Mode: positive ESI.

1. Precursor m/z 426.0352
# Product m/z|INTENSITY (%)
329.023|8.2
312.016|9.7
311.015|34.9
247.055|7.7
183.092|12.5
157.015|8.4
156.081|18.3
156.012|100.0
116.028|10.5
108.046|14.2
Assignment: C15H16N5O4S3+; most likely C15H15N5O4S3 as [M+H]+. No structure assigned. Elutes at 212 s.
Structure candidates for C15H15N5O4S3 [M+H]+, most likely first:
Cc1nnc(NS(=O)(=O)c2ccc(NS(=O)(=O)c3ccc(N)cc3)cc2)s1 (in silico): 22%
none of these: 78%
Peaks:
156.081 = C11H10N+
156.012 = C6H6NO2S+
116.028 = C3H6N3S+
108.046 = C6H6NO+

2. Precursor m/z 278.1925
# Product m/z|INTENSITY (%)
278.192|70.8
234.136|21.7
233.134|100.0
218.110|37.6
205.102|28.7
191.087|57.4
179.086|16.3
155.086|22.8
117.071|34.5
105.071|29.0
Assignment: [M+H]+ of Amitriptyline (C20H23N); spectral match. CN(C)CCC=C1c2ccccc2CCc2ccccc21. (Dibenzocycloheptenes). Elutes at 238 s.
Peaks:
278.192 = C20H24N+ (precursor)
233.134 = C18H17+ (loss of C2H7N)
205.102 = C16H13+ from *C=C1c2ccccc2CCc2ccccc21
191.087 = C15H11+ (loss of C5H13N)
179.086 = C14H11+ (loss of C6H13N)
155.086 = C12H11+
117.071 = C9H9+
105.071 = C8H9+

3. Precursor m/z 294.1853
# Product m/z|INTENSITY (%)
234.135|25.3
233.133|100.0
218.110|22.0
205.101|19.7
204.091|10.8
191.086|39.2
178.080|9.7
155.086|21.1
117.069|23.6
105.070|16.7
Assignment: Composition C20H24NO+; not identified further. Likely class: Dibenzocycloheptenes. Elutes at 247 s.
Peaks:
233.133 = C18H17+ (loss of C2H7NO)
205.101 = C16H13+ (loss of C4H11NO)
191.086 = C15H11+
155.086 = C12H11+
117.069 = C9H9+
105.070 = C8H9+

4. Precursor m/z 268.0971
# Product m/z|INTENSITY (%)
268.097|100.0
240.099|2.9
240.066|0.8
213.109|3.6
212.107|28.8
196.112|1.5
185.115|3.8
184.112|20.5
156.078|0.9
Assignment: Composition C16H14NO3+; not identified further. Likely class: Coumarins and derivatives. Elutes at 276 s.
Structure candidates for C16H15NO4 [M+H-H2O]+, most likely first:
Coumarin 343, O=C(O)c1cc2cc3c4c(c2oc1=O)CCCN4CCC3: 30%
none of these: 70%
Peaks:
268.097 = C16H14NO3+ (precursor)
240.099 = C15H14NO2+ (loss of CO)
212.107 = C14H14NO+ (loss of C2O2)
196.112 = C14H14N+ (loss of C2O3)
184.112 = C13H14N+ (loss of C3O3)

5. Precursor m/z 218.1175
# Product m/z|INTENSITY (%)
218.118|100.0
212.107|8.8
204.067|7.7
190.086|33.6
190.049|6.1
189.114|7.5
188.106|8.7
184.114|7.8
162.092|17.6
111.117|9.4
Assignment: C13H16NO2+; most likely C13H15NO2 as [M+H]+. No structure assigned. Elutes at 303 s.
Structure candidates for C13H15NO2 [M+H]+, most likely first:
O=Cc1cc2c3c(c1O)CCCN3CCC2: 52%
O=CN1CCCc2ccc3c(c21)CCCO3 (in silico): 3%
O=COc1cc2c3c(c1)CCCN3CCC2 (in silico): 3%
none of these: 42%
Peaks:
218.118 = C13H16NO2+ (precursor)
190.086 = C11H12NO2+ (loss of C2H4)
188.106 = C12H14NO+ (loss of CH2O)
162.092 = C10H12NO+ (loss of C3H4O)

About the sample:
This injection: material: retention time standard mix; run type: standard
Title: 3D Nightshades Soils, Blanks, Standards
Tags: Plants, Soil, Untargeted Metabolomics, Metabolomics
